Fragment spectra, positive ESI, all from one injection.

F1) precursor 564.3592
87.045=0.104 "C4H7O2+"
89.060=1.000 "C4H9O2+"
90.063=0.036
133.086=0.346
177.112=0.032 "C8H17O4+"
Assignment: C24H50O13, [M+NH4]+: dodecaethylene glycol or an isomer (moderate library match). OCCOCCOCCOCCOCCOCCOCCOCCOCCOCCOCCOCCO. (Organic oxygen compounds / Organooxygen compounds). Elutes at 230 s.

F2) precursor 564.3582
87.045=0.108 "C4H7O2+"
89.060=1.000 "C4H9O2+"
90.064=0.055
133.086=0.356
134.089=0.032
Assignment: [M+NH4]+ of C24H50O13. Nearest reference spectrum dodecaethylene glycol, OCCOCCOCCOCCOCCOCCOCCOCCOCCOCCOCCOCCO; the fit is partial, so an isomer is as likely. Class: Organooxygen compounds. Elutes at 252 s.

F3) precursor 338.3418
55.055=0.214 "C4H7+"
57.071=0.527 "C4H9+"
67.055=0.227 "C5H7+"
69.071=0.859 "C5H9+"
71.086=0.448 "C5H11+"
81.070=0.554 "C6H9+"
83.086=1.000 "C6H11+"
85.102=0.271 "C6H13+"
93.070=0.210 "C7H9+"
95.086=0.583 "C7H11+"
97.065=0.238 "C6H9O+"
97.102=0.888 "C7H13+"
100.076=0.293 "C5H10NO+"
107.086=0.244 "C8H11+"
109.102=0.371 "C8H13+"
111.081=0.228 "C7H11O+"
111.117=0.357 "C8H15+"
114.092=0.291 "C6H12NO+"
121.101=0.367 "C9H13+"
123.117=0.179 "C9H15+"
135.117=0.387 "C10H15+"
149.132=0.249 "C11H17+"
Assignment: FA 22:1 amide, C22H43NO, [M+H]+ (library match). The chain is known only by its carbons and double bonds. Elutes at 1055 s.

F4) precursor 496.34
103.076=0.048 "C5H11O2+"
104.107=0.211 "C5H14NO+"
115.076=0.042 "C6H11O2+"
117.091=0.061 "C6H13O2+"
175.133=0.030
184.073=0.530 "C5H15NO4P+"
185.077=0.031
227.200=1.000
228.204=0.173
Assignment: Lipid: LPC 16:0 (C24H50NO7P, [M+H]+). Branching and the place of the chain on the backbone are not determined. Elutes at 1966 s.

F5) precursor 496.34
103.076=0.035
104.107=0.495 "C5H14NO+"
115.076=0.033
117.091=0.047 "C6H13O2+"
125.000=0.040
184.073=1.000 "C5H15NO4P+"
185.077=0.060
227.200=0.755
228.204=0.117
255.232=0.045
256.235=0.044
313.273=0.034
478.328=0.058
Assignment: lysophosphatidylcholine; LPC 16:0; C24H50NO7P; [M+H]+. The spectrum gives chain length, not branching or attachment site. Elutes at 2010 s.

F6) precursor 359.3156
55.055=0.082 "C4H7+"
57.034=0.088 "C3H5O+"
57.071=1.000 "C4H9+"
58.074=0.045
67.055=0.217 "C5H7+"
69.071=0.209 "C5H9+"
71.086=0.974 "C5H11+"
72.090=0.056
75.045=0.041 "C3H7O2+"
81.071=0.391 "C6H9+"
83.086=0.245 "C6H11+"
85.102=0.589 "C6H13+"
86.105=0.043
89.060=0.049
95.086=0.642 "C7H11+"
96.089=0.047
97.102=0.240 "C7H13+"
99.117=0.035 "C7H15+"
109.102=0.281 "C8H13+"
111.117=0.080 "C8H15+"
123.117=0.102 "C9H15+"
341.303=0.039
Assignment: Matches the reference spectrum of MG 18:0: C21H42O4, ion [M+H]+. Branching and the place of the chain on the backbone are not determined. Compound class: monoacylglycerol. Elutes at 2663 s.

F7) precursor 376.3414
55.055=0.067
57.034=0.091
57.071=0.896
67.055=0.193
69.071=0.180
71.086=1.000 "C5H11+"
72.090=0.066
75.045=0.057 "C3H7O2+"
81.070=0.439 "C6H9+"
83.086=0.342 "C6H11+"
85.102=0.705 "C6H13+"
95.086=0.767 "C7H11+"
96.089=0.056
97.102=0.400 "C7H13+"
99.117=0.069 "C7H15+"
109.102=0.421 "C8H13+"
111.117=0.155 "C8H15+"
123.117=0.226 "C9H15+"
137.133=0.073 "C10H17+"
285.278=0.068
341.305=0.310
342.309=0.091
Assignment: [M+NH4]+ of C21H42O4. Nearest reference: MG 18:0; the fit is partial. Class: monoacylglycerol. Elutes at 2694 s.

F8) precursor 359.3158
55.055=0.076 "C4H7+"
57.034=0.080 "C3H5O+"
57.071=0.968 "C4H9+"
58.074=0.045
67.055=0.232 "C5H7+"
69.071=0.211 "C5H9+"
71.086=1.000 "C5H11+"
72.090=0.046
75.045=0.046 "C3H7O2+"
81.070=0.396 "C6H9+"
83.086=0.264 "C6H11+"
85.102=0.663 "C6H13+"
86.105=0.037
95.086=0.683 "C7H11+"
96.089=0.056
97.102=0.247 "C7H13+"
99.117=0.042 "C7H15+"
109.102=0.305 "C8H13+"
111.117=0.110 "C8H15+"
123.117=0.130 "C9H15+"
137.133=0.038 "C10H17+"
341.305=0.046 "C21H41O3+ (loss of H2O)"
Assignment: Lipid MG 18:0 (C21H42O4, [M+H]+), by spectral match. Branching and the place of the chain on the backbone are not determined. (monoacylglycerol). Elutes at 2696 s.

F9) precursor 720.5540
57.034=0.036
59.050=0.185 "C3H7O+"
86.097=0.121 "C5H12N+"
125.000=0.052 "C2H6O4P+"
184.073=1.000 "C5H15NO4P+"
185.077=0.061
Assignment: Lipid: PC 31:0 (C39H78NO8P, [M+H]+). Elutes at 3176 s.

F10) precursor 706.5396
59.050=0.141 "C3H7O+"
86.097=0.108 "C5H12N+"
125.000=0.046 "C2H6O4P+"
184.073=1.000 "C5H15NO4P+"
185.077=0.053
Assignment: Fragments are those of a phosphatidylcholine. Mass fits PC 30:0, C38H76NO8P, as [M+H]+. Elutes at 3193 s.

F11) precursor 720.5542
59.050=0.088 "C3H7O+"
86.097=0.120 "C5H12N+"
125.000=0.048 "C2H6O4P+"
184.073=1.000 "C5H15NO4P+"
185.077=0.053
227.200=0.126
255.232=0.119
283.263=0.117
Assignment: PC 31:0, C39H78NO8P, [M+H]+; phosphatidylcholine by its class-specific fragments. Sum composition; the individual chains are not resolved. Elutes at 3272 s.

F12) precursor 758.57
184.073=1.000 "C5H15NO4P+"
185.077=0.034
255.232=0.132
309.278=0.118
Assignment: Level 3: PC 34:2 | C42H80NO8P | [M+H]+. Elutes at 3443 s.

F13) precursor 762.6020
57.034=0.053 "C3H5O+"
59.050=0.319 "C3H7O+"
86.097=0.126 "C5H12N+"
87.045=0.052 "C4H7O2+"
102.128=0.036
115.076=0.032
117.091=0.045 "C6H13O2+"
125.000=0.053 "C2H6O4P+"
184.073=1.000 "C5H15NO4P+"
185.077=0.063
Assignment: Level 3: PC 34:0 | C42H84NO8P | [M+H]+. Sum composition; the individual chains are not resolved. Elutes at 3452 s.

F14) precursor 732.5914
57.034=0.065 "C3H5O+"
59.050=0.367 "C3H7O+"
86.097=0.118 "C5H12N+"
87.045=0.045 "C4H7O2+"
115.076=0.036
117.091=0.058 "C6H13O2+"
125.000=0.047 "C2H6O4P+"
168.078=0.036
184.073=1.000 "C5H15NO4P+"
185.077=0.052
Assignment: [M+H]+ of PC O-33:1, C41H82NO7P (rule-based lipid annotation). Elutes at 3468 s.

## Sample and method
Organism: Theonella swinhoei
Mass spectrometer: Q Exactive
Preparation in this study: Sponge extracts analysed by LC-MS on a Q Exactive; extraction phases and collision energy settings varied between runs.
Dataset: Theonella swinhoei (white chemotype)
